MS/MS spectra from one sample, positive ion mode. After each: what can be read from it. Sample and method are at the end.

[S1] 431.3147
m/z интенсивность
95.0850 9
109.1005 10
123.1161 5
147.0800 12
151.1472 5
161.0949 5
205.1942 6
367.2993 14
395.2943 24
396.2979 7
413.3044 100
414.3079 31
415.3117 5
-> Ion formula C27H43O4+; adduct and structure open. tR 13.4 min.
Peak formulas, by exact mass: 413.3044 = C27H41O3+ (H2O lost) | 395.2943 = C27H39O2+ (2 H2O lost) | 367.2993 = C26H39O+ (CH2O2 + H2O lost) | 161.0949 = C11H13O+ | 147.0800 = C10H11O+ | 109.1005 = C8H13+ | 95.0850 = C7H11+

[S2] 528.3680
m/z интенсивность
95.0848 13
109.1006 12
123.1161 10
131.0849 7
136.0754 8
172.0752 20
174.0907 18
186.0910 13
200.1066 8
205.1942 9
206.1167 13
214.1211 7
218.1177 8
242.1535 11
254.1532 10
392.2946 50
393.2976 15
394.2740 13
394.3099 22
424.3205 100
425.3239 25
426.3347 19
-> Ion C32H50NO5+, likely [M+H]+ of C32H49NO5; structure open. tR 13.4 min.
Peak formulas, by exact mass: 426.3347 = C28H44NO2+ | 424.3205 = C28H42NO2+ | 394.3099 = C27H40NO+ | 394.2740 = C26H36NO2+ | 392.2946 = C27H38NO+ | 254.1532 = C17H20NO+ | 242.1535 = C16H20NO+ | 218.1177 = C13H16NO2+ | 214.1211 = C14H16NO+ | 206.1167 = C12H16NO2+ | 200.1066 = C13H14NO+ | 186.0910 = C12H12NO+ | 174.0907 = C11H12NO+ | 172.0752 = C11H10NO+ | 136.0754 = C8H10NO+ | 131.0849 = C10H11+ | 109.1006 = C8H13+ | 95.0848 = C7H11+

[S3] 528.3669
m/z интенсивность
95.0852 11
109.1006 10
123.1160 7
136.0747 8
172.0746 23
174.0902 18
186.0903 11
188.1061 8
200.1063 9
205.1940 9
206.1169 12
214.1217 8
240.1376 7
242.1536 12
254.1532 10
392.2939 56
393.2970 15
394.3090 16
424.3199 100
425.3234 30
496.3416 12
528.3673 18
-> Ion C32H50NO5+, likely [M+H]+ of C32H49NO5; structure open. tR 13.4 min.
Peak formulas, by exact mass: 528.3673 = precursor | 496.3416 = C31H46NO4+ (CH4O lost) | 424.3199 = C28H42NO2+ | 394.3090 = C27H40NO+ | 392.2939 = C27H38NO+ | 254.1532 = C17H20NO+ | 242.1536 = C16H20NO+ | 240.1376 = C16H18NO+ | 214.1217 = C14H16NO+ | 206.1169 = C12H16NO2+ | 200.1063 = C13H14NO+ | 188.1061 = C12H14NO+ | 186.0903 = C12H12NO+ | 174.0902 = C11H12NO+ | 172.0746 = C11H10NO+ | 136.0747 = C8H10NO+ | 109.1006 = C8H13+ | 95.0852 = C7H11+

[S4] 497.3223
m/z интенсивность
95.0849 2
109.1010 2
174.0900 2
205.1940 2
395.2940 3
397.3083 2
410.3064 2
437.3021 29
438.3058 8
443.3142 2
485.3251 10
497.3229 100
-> Ion C29H46NaO5+, likely [M+Na]+ of C29H46O5; structure open. tR 13.4 min.
Peak formulas, by exact mass: 497.3229 = precursor | 437.3021 = C27H42NaO3+ (C2H4O2 lost) | 109.1010 = C8H13+ | 95.0849 = C7H11+

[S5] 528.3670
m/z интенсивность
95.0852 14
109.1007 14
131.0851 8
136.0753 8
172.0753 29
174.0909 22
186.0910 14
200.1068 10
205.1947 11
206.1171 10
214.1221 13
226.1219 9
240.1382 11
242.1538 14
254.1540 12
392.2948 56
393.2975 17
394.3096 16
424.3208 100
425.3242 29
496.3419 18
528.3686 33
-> Ion C32H50NO5+, likely [M+H]+ of C32H49NO5; structure open. tR 13.4 min.
Peak formulas, by exact mass: 528.3686 = precursor | 496.3419 = C31H46NO4+ (CH4O lost) | 424.3208 = C28H42NO2+ | 394.3096 = C27H40NO+ | 392.2948 = C27H38NO+ | 254.1540 = C17H20NO+ | 242.1538 = C16H20NO+ | 240.1382 = C16H18NO+ | 226.1219 = C15H16NO+ | 214.1221 = C14H16NO+ | 206.1171 = C12H16NO2+ | 200.1068 = C13H14NO+ | 186.0910 = C12H12NO+ | 174.0909 = C11H12NO+ | 172.0753 = C11H10NO+ | 136.0753 = C8H10NO+ | 131.0851 = C10H11+ | 109.1007 = C8H13+ | 95.0852 = C7H11+

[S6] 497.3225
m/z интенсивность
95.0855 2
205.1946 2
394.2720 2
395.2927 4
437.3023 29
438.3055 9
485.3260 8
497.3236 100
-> Ion C29H46NaO5+, likely [M+Na]+ of C29H46O5; structure open. tR 13.4 min.
Peak formulas, by exact mass: 497.3236 = precursor | 437.3023 = C27H42NaO3+ (C2H4O2 lost) | 95.0855 = C7H11+

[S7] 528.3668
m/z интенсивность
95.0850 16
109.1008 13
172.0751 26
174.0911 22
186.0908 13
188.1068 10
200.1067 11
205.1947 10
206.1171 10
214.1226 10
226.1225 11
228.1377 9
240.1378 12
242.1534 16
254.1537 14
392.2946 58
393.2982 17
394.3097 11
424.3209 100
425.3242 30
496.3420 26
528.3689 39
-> Ion C32H50NO5+, likely [M+H]+ of C32H49NO5; structure open. tR 13.5 min.
Peak formulas, by exact mass: 528.3689 = precursor | 496.3420 = C31H46NO4+ (CH4O lost) | 424.3209 = C28H42NO2+ | 394.3097 = C27H40NO+ | 392.2946 = C27H38NO+ | 254.1537 = C17H20NO+ | 242.1534 = C16H20NO+ | 240.1378 = C16H18NO+ | 228.1377 = C15H18NO+ | 226.1225 = C15H16NO+ | 214.1226 = C14H16NO+ | 206.1171 = C12H16NO2+ | 200.1067 = C13H14NO+ | 188.1068 = C12H14NO+ | 186.0908 = C12H12NO+ | 174.0911 = C11H12NO+ | 172.0751 = C11H10NO+ | 109.1008 = C8H13+ | 95.0850 = C7H11+

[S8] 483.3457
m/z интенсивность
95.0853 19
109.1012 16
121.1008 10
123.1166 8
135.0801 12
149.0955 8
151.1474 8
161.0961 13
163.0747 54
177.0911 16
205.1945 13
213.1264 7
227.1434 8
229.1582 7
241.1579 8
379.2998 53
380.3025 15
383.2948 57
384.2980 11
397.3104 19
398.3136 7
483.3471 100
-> Ion formula C31H47O4+; adduct and structure open. tR 13.7 min.
Peak formulas, by exact mass: 483.3471 = precursor | 397.3104 = C27H41O2+ (C4H6O2 lost) | 383.2948 = C26H39O2+ | 379.2998 = C27H39O+ | 241.1579 = C17H21O+ | 229.1582 = C16H21O+ | 227.1434 = C16H19O+ | 213.1264 = C15H17O+ | 177.0911 = C11H13O2+ | 163.0747 = C10H11O2+ | 161.0961 = C11H13O+ | 149.0955 = C10H13O+ | 135.0801 = C9H11O+ | 109.1012 = C8H13+ | 95.0853 = C7H11+

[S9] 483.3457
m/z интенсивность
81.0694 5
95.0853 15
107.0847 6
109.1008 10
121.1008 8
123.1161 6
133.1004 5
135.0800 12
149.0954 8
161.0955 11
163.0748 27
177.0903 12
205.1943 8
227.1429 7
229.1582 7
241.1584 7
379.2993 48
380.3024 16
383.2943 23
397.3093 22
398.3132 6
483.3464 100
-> Ion formula C31H47O4+; adduct and structure open. tR 13.7 min.
Peak formulas, by exact mass: 483.3464 = precursor | 397.3093 = C27H41O2+ (C4H6O2 lost) | 383.2943 = C26H39O2+ | 379.2993 = C27H39O+ | 241.1584 = C17H21O+ | 229.1582 = C16H21O+ | 227.1429 = C16H19O+ | 177.0903 = C11H13O2+ | 163.0748 = C10H11O2+ | 161.0955 = C11H13O+ | 149.0954 = C10H13O+ | 135.0800 = C9H11O+ | 133.1004 = C10H13+ | 109.1008 = C8H13+ | 107.0847 = C8H11+ | 95.0853 = C7H11+ | 81.0694 = C6H9+

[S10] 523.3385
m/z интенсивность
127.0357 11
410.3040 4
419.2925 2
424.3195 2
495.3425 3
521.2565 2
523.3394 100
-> Ion C31H48NaO5+, likely [M+Na]+ of C31H48O5; structure open. Another ion of the same compound would help confirm this. tR 13.7 min.
Peak formulas, by exact mass: 523.3394 = precursor | 495.3425 = C30H48NaO4+ (CO lost) | 127.0357 = C4H8NaO3+

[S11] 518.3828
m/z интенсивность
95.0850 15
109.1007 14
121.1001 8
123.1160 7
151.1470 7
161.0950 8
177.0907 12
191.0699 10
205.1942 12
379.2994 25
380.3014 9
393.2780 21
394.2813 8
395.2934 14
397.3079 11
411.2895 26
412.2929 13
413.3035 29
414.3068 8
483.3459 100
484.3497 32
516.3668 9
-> Ion C31H52NO5+, likely [M+NH4]+ of C31H48O5; structure open. tR 13.7 min.
Peak formulas, by exact mass: 483.3459 = C31H47O4+ (H2O + NH3 lost) | 413.3035 = C27H41O3+ | 397.3079 = C27H41O2+ | 191.0699 = C11H11O3+ | 177.0907 = C11H13O2+ | 161.0950 = C11H13O+ | 109.1007 = C8H13+ | 95.0850 = C7H11+

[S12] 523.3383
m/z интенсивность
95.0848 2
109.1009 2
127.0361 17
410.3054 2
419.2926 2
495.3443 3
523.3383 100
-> Ion C31H48NaO5+, likely [M+Na]+ of C31H48O5; structure open. Another ion of the same compound would help confirm this. tR 13.8 min.
Peak formulas, by exact mass: 523.3383 = precursor | 495.3443 = C30H48NaO4+ (CO lost) | 127.0361 = C4H8NaO3+ | 109.1009 = C8H13+ | 95.0848 = C7H11+

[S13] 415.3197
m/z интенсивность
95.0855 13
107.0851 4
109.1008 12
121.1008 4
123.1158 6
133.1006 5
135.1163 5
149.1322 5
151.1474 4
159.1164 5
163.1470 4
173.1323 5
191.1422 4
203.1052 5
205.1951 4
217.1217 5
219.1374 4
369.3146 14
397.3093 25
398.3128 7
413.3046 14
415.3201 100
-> Ion formula C27H43O3+; adduct and structure open. tR 13.8 min.
Peak formulas, by exact mass: 415.3201 = precursor | 397.3093 = C27H41O2+ (H2O lost) | 369.3146 = C26H41O+ (CH2O2 lost) | 219.1374 = C14H19O2+ | 217.1217 = C14H17O2+ | 203.1052 = C13H15O2+ | 191.1422 = C13H19O+ | 173.1323 = C13H17+ | 163.1470 = C12H19+ | 159.1164 = C12H15+ | 149.1322 = C11H17+ | 133.1006 = C10H13+ | 109.1008 = C8H13+ | 107.0851 = C8H11+ | 95.0855 = C7H11+

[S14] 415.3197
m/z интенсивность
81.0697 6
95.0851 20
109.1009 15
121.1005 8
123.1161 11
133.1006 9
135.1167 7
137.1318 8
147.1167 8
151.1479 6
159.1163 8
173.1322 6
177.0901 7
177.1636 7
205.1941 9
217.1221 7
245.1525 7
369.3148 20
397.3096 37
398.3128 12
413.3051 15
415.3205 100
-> Ion formula C27H43O3+; adduct and structure open. tR 13.8 min.
Peak formulas, by exact mass: 415.3205 = precursor | 397.3096 = C27H41O2+ (H2O lost) | 369.3148 = C26H41O+ (CH2O2 lost) | 245.1525 = C16H21O2+ | 217.1221 = C14H17O2+ | 177.1636 = C13H21+ | 177.0901 = C11H13O2+ | 173.1322 = C13H17+ | 159.1163 = C12H15+ | 147.1167 = C11H15+ | 133.1006 = C10H13+ | 109.1009 = C8H13+ | 95.0851 = C7H11+ | 81.0697 = C6H9+

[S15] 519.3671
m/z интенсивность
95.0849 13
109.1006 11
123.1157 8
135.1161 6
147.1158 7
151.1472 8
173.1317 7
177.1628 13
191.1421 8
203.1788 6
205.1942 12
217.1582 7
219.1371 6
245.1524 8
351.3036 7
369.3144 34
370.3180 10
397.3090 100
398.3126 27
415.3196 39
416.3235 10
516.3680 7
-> Ion C31H51O6+, likely [M+H]+ of C31H50O6; structure open. tR 13.8 min.
Peak formulas, by exact mass: 415.3196 = C27H43O3+ | 397.3090 = C27H41O2+ | 369.3144 = C26H41O+ | 351.3036 = C26H39+ | 245.1524 = C16H21O2+ | 219.1371 = C14H19O2+ | 217.1582 = C15H21O+ | 203.1788 = C15H23+ | 191.1421 = C13H19O+ | 177.1628 = C13H21+ | 173.1317 = C13H17+ | 147.1158 = C11H15+ | 109.1006 = C8H13+ | 95.0849 = C7H11+

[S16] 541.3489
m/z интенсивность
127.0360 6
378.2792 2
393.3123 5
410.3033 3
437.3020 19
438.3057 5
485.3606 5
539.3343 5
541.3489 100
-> Ion C31H50NaO6+, likely [M+Na]+ of C31H50O6; structure open. tR 13.8 min.
Peak formulas, by exact mass: 541.3489 = precursor | 127.0360 = C4H8NaO3+

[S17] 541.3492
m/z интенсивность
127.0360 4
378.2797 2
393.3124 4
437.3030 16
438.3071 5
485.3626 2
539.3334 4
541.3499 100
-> Ion C31H50NaO6+, likely [M+Na]+ of C31H50O6; structure open. tR 13.9 min.
Peak formulas, by exact mass: 541.3499 = precursor | 127.0360 = C4H8NaO3+

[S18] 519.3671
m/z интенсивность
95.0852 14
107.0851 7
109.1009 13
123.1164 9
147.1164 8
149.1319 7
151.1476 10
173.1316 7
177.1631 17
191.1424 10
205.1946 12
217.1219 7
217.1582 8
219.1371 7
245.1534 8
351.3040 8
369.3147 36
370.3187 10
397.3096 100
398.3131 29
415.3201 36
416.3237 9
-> Ion C31H51O6+, likely [M+H]+ of C31H50O6; structure open. tR 13.9 min.
Peak formulas, by exact mass: 415.3201 = C27H43O3+ | 397.3096 = C27H41O2+ | 369.3147 = C26H41O+ | 351.3040 = C26H39+ | 245.1534 = C16H21O2+ | 219.1371 = C14H19O2+ | 217.1582 = C15H21O+ | 217.1219 = C14H17O2+ | 191.1424 = C13H19O+ | 177.1631 = C13H21+ | 173.1316 = C13H17+ | 149.1319 = C11H17+ | 147.1164 = C11H15+ | 109.1009 = C8H13+ | 107.0851 = C8H11+ | 95.0852 = C7H11+

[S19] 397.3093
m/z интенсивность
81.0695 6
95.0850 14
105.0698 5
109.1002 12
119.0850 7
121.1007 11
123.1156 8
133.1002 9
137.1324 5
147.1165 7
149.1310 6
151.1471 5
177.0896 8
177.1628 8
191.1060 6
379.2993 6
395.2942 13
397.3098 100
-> Ion formula C27H41O2+; adduct and structure open. tR 14.0 min.
Peak formulas, by exact mass: 397.3098 = precursor | 379.2993 = C27H39O+ (H2O lost) | 191.1060 = C12H15O2+ | 177.1628 = C13H21+ | 177.0896 = C11H13O2+ | 149.1310 = C11H17+ | 147.1165 = C11H15+ | 133.1002 = C10H13+ | 119.0850 = C9H11+ | 109.1002 = C8H13+ | 105.0698 = C8H9+ | 95.0850 = C7H11+ | 81.0695 = C6H9+

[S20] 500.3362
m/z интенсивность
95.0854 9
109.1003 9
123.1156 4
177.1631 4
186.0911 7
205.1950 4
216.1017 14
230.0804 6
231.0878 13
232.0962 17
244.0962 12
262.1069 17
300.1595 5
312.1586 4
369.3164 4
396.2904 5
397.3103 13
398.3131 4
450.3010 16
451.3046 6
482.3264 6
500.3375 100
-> Ion formula C30H46NO5+; adduct and structure open. tR 14.0 min.
Peak formulas, by exact mass: 500.3375 = precursor | 482.3264 = C30H44NO4+ (H2O lost) | 450.3010 = C29H40NO3+ (CH6O2 lost) | 397.3103 = C27H41O2+ | 396.2904 = C26H38NO2+ | 369.3164 = C26H41O+ | 312.1586 = C19H22NO3+ | 300.1595 = C18H22NO3+ | 262.1069 = C14H16NO4+ | 244.0962 = C14H14NO3+ | 232.0962 = C13H14NO3+ | 230.0804 = C13H12NO3+ | 216.1017 = C13H14NO2+ | 186.0911 = C12H12NO+ | 177.1631 = C13H21+ | 109.1003 = C8H13+ | 95.0854 = C7H11+

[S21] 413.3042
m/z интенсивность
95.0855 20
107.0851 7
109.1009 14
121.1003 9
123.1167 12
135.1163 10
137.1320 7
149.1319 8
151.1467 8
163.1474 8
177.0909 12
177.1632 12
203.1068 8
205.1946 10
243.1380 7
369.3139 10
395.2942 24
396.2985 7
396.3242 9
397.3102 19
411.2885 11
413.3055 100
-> Best ion formula, uncertain: C27H41O3+. tR 14.0 min.
Peak formulas, by exact mass: 413.3055 = precursor | 395.2942 = C27H39O2+ (H2O lost) | 369.3139 = C26H41O+ (CO2 lost) | 243.1380 = C16H19O2+ | 203.1068 = C13H15O2+ | 177.1632 = C13H21+ | 177.0909 = C11H13O2+ | 163.1474 = C12H19+ | 149.1319 = C11H17+ | 109.1009 = C8H13+ | 107.0851 = C8H11+ | 95.0855 = C7H11+

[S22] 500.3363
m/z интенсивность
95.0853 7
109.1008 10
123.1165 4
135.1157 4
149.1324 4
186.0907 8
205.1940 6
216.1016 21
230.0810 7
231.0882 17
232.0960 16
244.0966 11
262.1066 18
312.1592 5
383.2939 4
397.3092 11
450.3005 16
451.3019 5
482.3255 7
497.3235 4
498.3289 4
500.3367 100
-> Ion C30H46NO5+, likely [M+H]+ of C30H45NO5; structure open. tR 14.0 min.
Peak formulas, by exact mass: 500.3367 = precursor | 482.3255 = C30H44NO4+ (H2O lost) | 450.3005 = C29H40NO3+ (CH6O2 lost) | 397.3092 = C27H41O2+ | 383.2939 = C26H39O2+ | 312.1592 = C19H22NO3+ | 262.1066 = C14H16NO4+ | 244.0966 = C14H14NO3+ | 232.0960 = C13H14NO3+ | 230.0810 = C13H12NO3+ | 216.1016 = C13H14NO2+ | 186.0907 = C12H12NO+ | 149.1324 = C11H17+ | 109.1008 = C8H13+ | 95.0853 = C7H11+

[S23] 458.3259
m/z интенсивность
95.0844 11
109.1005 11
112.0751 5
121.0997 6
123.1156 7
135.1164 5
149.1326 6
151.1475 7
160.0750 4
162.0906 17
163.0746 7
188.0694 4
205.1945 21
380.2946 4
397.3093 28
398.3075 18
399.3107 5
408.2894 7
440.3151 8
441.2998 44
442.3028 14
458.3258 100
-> Ion formula C28H44NO4+; adduct and structure open. tR 14.1 min.
Peak formulas, by exact mass: 458.3258 = precursor | 441.2998 = C28H41O4+ (NH3 lost) | 440.3151 = C28H42NO3+ (H2O lost) | 408.2894 = C27H38NO2+ (CH6O2 lost) | 398.3075 = C26H40NO2+ (C2H4O2 lost) | 397.3093 = C27H41O2+ (CH3NO2 lost) | 380.2946 = C26H38NO+ (C2H6O3 lost) | 188.0694 = C11H10NO2+ | 163.0746 = C10H11O2+ | 162.0906 = C10H12NO+ | 160.0750 = C10H10NO+ | 149.1326 = C11H17+ | 112.0751 = C6H10NO+ | 109.1005 = C8H13+ | 95.0844 = C7H11+

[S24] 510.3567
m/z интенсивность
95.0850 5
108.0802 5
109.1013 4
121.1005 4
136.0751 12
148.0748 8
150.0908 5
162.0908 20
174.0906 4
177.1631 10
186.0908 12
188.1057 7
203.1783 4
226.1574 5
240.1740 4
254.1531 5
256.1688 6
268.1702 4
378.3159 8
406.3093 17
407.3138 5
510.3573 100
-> Ion formula C32H48NO4+; adduct and structure open. tR 14.1 min.
Peak formulas, by exact mass: 510.3573 = precursor | 406.3093 = C28H40NO+ | 378.3159 = C27H40N+ | 268.1702 = C18H22NO+ | 256.1688 = C17H22NO+ | 254.1531 = C17H20NO+ | 240.1740 = C17H22N+ | 226.1574 = C16H20N+ | 203.1783 = C15H23+ | 188.1057 = C12H14NO+ | 186.0908 = C12H12NO+ | 177.1631 = C13H21+ | 174.0906 = C11H12NO+ | 162.0908 = C10H12NO+ | 150.0908 = C9H12NO+ | 148.0748 = C9H10NO+ | 136.0751 = C8H10NO+ | 109.1013 = C8H13+ | 108.0802 = C7H10N+ | 95.0850 = C7H11+

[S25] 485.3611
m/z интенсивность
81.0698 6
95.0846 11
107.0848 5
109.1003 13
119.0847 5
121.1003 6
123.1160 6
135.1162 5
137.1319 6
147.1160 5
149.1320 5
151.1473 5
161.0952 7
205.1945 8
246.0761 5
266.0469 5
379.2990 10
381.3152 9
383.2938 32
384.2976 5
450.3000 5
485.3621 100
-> Ion formula C31H49O4+; adduct and structure open. tR 14.1 min.
Peak formulas, by exact mass: 485.3621 = precursor | 383.2938 = C26H39O2+ | 381.3152 = C27H41O+ | 379.2990 = C27H39O+ | 161.0952 = C11H13O+ | 149.1320 = C11H17+ | 147.1160 = C11H15+ | 119.0847 = C9H11+ | 109.1003 = C8H13+ | 107.0848 = C8H11+ | 95.0846 = C7H11+ | 81.0698 = C6H9+

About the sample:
Species: Mycale (sponge)
Study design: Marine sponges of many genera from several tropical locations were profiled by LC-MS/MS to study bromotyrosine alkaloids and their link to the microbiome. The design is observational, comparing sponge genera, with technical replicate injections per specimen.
This injection: material: frozen sponge tissue; method: C18 reversed phase, positive ESI, Bruker ImpactII Qq-TOF; setting: Solomon Islands; extract: dichloromethane-methanol (1:1)
Data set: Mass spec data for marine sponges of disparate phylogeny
